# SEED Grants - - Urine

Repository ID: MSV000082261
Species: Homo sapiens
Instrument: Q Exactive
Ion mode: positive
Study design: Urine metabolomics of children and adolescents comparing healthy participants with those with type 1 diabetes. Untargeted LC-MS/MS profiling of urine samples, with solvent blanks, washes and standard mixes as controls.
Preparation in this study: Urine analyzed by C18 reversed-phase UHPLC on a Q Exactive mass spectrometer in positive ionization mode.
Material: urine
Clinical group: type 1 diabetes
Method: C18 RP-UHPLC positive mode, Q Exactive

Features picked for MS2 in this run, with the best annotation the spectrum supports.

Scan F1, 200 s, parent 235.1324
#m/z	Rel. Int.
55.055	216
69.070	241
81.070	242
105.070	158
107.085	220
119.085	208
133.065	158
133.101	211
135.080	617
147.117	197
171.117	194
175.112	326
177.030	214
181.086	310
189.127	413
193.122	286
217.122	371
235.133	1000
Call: Assigned ions: 217.122 C14H17O2+, 189.127 C13H17O+, 135.080 C9H11O+. The ion is C14H19O3+.

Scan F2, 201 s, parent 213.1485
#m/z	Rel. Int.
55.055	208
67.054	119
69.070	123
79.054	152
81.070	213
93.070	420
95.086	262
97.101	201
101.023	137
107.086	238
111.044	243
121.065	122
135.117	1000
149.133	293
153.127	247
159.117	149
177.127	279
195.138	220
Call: Fragment formulas: 177.127 C12H17O+, 153.127 C10H17O+, 149.133 C11H17+, 135.117 C10H15+, 95.086 C7H11+, 93.070 C7H9+. The ion is C12H21O3+.

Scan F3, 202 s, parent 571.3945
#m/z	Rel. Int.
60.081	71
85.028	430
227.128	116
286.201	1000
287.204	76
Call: Main product ions: 286.201 C15H28NO4+, 85.028 C4H5O2+. The ion is C30H55N2O8+. Class: Fatty Acyls.

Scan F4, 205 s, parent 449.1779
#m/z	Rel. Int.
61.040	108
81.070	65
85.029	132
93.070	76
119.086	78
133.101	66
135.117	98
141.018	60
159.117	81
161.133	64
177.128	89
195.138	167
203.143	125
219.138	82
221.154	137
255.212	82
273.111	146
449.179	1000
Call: Ion C21H30NaO9+, likely [M+Na]+ of C21H30O9; structure open. This ion alone may not settle the call.

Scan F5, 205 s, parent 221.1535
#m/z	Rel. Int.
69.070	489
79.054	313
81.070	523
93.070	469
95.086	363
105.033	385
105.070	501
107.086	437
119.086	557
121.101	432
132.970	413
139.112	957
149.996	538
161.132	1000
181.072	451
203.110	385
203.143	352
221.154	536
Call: Fragment formulas: 161.132 C12H17+, 139.112 C9H15O+, 119.086 C9H11+, 105.070 C8H9+, 81.070 C6H9+, 69.070 C5H9+. The ion is C14H21O2+.

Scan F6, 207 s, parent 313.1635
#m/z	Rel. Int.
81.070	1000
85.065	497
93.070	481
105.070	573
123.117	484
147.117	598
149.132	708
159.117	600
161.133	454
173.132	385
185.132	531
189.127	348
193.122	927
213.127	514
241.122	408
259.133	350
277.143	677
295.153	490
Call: Main product ions: 277.143 C16H21O4+, 193.122 C12H17O2+, 159.117 C12H15+, 149.132 C11H17+, 147.117 C11H15+, 81.070 C6H9+. The ion is best explained as C16H25O6+.

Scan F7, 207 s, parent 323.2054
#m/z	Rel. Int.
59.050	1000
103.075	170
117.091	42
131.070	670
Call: Ion C15H31O7+, likely [M+H]+ of C15H30O7; structure open. Class: Organooxygen compounds.
Ranked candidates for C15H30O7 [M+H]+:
16% CC(O)COC(C)COC(C)COC(C)COC(C)C(=O)O (in silico)
3% CC(O)COC(C)COC(C)COC(C)COCCC(=O)O
81% other

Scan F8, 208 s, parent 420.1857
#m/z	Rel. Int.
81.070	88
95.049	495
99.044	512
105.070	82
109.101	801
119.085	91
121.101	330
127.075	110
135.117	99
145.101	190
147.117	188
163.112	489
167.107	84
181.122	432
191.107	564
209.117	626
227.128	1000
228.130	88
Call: Ion C18H30NO10+, likely [M+NH4]+ of C18H26O10; structure open.

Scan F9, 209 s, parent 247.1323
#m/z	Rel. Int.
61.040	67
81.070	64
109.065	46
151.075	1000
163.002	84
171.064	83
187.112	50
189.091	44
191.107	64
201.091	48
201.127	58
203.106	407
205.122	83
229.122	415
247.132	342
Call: The ion is C15H19O3+. Class: Benzopyrans.

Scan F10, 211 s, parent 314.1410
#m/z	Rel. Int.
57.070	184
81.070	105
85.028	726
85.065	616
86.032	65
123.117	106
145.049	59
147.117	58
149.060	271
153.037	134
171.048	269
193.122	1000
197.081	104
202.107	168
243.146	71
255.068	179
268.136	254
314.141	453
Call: Ion C15H24NO4S+, likely [M+H]+ of C15H23NO4S; structure open.

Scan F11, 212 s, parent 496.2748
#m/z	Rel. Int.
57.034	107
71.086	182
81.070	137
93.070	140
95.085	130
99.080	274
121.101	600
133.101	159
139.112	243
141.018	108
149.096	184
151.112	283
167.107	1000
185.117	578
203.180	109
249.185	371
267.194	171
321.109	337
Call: Ion C22H42NO11+, likely [M+NH4]+ of C22H38O11; structure open.

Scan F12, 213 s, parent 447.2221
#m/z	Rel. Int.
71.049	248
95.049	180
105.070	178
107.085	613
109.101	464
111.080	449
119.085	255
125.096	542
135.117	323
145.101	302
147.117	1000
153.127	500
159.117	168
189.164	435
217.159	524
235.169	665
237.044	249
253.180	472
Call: The ion is C21H35O10+.

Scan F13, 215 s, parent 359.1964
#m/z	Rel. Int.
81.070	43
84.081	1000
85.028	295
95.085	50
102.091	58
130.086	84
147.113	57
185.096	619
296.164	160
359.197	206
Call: Fragments: 296.164 C19H22NO2+, 185.096 C13H13O+, 130.086 C6H12NO2+, 102.091 C5H12NO+, 85.028 C4H5O2+, 84.081 C5H10N+. Ion C20H27N2O4+, likely [M+H]+ of C20H26N2O4; structure open.
Ranked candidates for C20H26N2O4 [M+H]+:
21% COc1ccc2cc(C(C)C(=O)NC(CCCCN)C(=O)O)ccc2c1
14% COc1ccc2cc(C(C)C(=O)NCCCCC(N)C(=O)O)ccc2c1
65% other

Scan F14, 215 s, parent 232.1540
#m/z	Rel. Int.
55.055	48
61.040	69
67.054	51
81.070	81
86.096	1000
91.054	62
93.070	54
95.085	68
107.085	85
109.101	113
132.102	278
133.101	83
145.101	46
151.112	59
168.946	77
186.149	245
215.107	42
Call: The ion is C11H22NO4+. Class: Carboxylic acids and derivatives.

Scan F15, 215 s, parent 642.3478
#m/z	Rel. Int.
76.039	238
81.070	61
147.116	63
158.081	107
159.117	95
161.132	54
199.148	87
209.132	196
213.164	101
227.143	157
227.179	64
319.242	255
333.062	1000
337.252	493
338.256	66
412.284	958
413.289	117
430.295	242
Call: Ion C32H52NO12+, likely [M+H]+ of C32H51NO12; structure open. Class: Steroids and steroid derivatives.
Ranked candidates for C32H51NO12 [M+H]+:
43% CC(CCC(=O)NCC(=O)O)C1CCC2C3C(O)CC4CC(OC5OC(C(=O)O)C(O)C(O)C5O)CCC4(C)C3CC(O)C12C
9% CC(CCC(=O)NCC(=O)O)C1CCC2C3CCC4CC(OC5OC(C(=O)O)C(O)C(O)C5O)CC(O)C4(C)C3CC(O)C12C
48% other

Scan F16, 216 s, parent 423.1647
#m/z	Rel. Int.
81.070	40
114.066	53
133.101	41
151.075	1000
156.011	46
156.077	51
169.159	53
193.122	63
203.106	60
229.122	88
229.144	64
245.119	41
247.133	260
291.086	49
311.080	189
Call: Assigned ions: 247.133 C15H19O3+, 151.075 C9H11O2+. The ion is C21H27O9+.

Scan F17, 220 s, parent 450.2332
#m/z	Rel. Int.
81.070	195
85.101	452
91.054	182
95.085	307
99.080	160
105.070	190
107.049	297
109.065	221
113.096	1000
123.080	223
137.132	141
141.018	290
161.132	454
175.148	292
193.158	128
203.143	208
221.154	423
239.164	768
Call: Peaks explained: 239.164 C14H23O3+, 161.132 C12H17+, 113.096 C7H13O+, 85.101 C6H13+. Ion C20H36NO10+, likely [M+NH4]+ of C20H32O10; structure open.

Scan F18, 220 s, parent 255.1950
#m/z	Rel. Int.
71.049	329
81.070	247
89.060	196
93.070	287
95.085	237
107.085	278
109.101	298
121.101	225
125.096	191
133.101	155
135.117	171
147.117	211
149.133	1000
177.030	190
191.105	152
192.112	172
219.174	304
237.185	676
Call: The ion is C15H27O3+.

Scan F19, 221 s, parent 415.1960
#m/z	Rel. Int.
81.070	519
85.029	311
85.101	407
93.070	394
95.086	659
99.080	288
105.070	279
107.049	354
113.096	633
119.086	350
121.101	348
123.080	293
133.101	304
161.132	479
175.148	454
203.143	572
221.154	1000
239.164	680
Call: Main product ions: 239.164 C14H23O3+, 221.154 C14H21O2+. The ion is C20H31O9+.

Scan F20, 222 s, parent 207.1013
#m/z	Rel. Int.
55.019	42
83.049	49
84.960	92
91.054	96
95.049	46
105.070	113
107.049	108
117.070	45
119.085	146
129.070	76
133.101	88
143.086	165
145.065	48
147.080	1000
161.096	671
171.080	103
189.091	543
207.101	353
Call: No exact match. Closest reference: 7,8-dihydroxy-3,5,7-trimethyl-8H-isochromen-6-one, CC1=CC2=C(C)C(=O)C(C)(O)C(O)C2=CO1 ([M+H]+ 223.0965), shifted by -15.9949 (-O). So [M+H]+ of C12H14O3. Treat the relationship as a lead only.

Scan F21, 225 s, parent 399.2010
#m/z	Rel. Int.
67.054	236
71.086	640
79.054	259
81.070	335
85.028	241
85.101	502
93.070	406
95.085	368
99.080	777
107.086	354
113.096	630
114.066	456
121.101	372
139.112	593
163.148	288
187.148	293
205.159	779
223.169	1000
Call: Fragments: 223.169 C14H23O2+, 205.159 C14H21O+, 99.080 C6H11O+, 71.086 C5H11+. The ion is C20H31O8+.

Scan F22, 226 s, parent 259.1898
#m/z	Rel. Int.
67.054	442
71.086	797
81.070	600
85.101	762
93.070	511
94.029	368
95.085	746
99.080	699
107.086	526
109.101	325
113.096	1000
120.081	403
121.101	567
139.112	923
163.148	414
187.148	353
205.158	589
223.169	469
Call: No annotation.

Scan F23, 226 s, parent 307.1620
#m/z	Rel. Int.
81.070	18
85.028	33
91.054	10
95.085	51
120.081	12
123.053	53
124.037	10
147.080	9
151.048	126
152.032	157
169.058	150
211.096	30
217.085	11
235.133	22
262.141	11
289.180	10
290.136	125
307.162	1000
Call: Assigned ions: 290.136 C14H21NNaO4+, 262.141 C13H21NNaO3+, 169.058 C5H10N2NaO3+, 152.032 C5H7NNaO3+, 151.048 C5H8N2NaO2+, 123.053 C4H8N2NaO+. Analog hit: a known compound | CCCC(=O)NC(CCC(N)=O)C(=O)O | [M+Na]+ | delta +68.0626 | +C5H8. Likely C14H24N2O4, observed as [M+Na]+. The scaffold is a hypothesis.

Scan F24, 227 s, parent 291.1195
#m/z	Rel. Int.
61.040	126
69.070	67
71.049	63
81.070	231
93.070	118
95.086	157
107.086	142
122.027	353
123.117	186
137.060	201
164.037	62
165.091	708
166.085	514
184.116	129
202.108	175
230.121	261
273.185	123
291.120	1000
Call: The ion is C14H20NaO5+. This ion alone may not settle the call.

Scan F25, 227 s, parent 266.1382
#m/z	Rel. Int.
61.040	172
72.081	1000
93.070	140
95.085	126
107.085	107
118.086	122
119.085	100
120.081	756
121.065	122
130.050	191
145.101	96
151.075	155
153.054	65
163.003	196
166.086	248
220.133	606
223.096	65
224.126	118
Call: Fragments: 220.133 C13H18NO2+, 166.086 C9H12NO2+, 120.081 C8H10N+, 72.081 C4H10N+. The ion is C14H20NO4+. Class: Carboxylic acids and derivatives.

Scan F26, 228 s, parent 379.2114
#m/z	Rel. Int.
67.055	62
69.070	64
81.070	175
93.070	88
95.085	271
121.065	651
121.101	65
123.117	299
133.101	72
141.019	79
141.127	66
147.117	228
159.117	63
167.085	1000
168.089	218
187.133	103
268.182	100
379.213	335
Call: Assigned ions: 167.085 C13H11+, 121.065 C8H9O+. The ion is C21H31O6+.

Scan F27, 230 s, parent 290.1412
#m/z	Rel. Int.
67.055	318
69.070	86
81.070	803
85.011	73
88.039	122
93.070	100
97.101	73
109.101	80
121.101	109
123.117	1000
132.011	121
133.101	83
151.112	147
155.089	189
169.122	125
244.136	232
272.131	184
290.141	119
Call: Ion C13H24NO4S+, likely [M+H]+ of C13H23NO4S; structure open. Class: Carboxylic acids and derivatives.

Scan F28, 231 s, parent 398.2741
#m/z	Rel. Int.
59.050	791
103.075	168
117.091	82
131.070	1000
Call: Ion C18H40NO8+, likely [M+NH4]+ of C18H36O8; structure open. Class: Organooxygen compounds.
Ranked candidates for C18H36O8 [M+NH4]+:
20% CC(O)COC(C)COC(C)COC(C)COC(C)COC(C)C(=O)O (in silico)
3% CC(O)COC(C)COC(C)COC(C)C(=O)OC(C)COC(C)CO
77% other

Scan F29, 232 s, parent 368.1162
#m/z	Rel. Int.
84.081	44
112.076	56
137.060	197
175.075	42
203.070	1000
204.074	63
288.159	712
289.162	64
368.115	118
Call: Ion C17H22NO6S+, likely [M+H]+ of C17H21NO6S; structure open.
Ranked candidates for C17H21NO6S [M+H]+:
21% COc1cc(C=CC=CC(=O)N2CCCCC2)ccc1OS(=O)(=O)O (in silico)
79% other
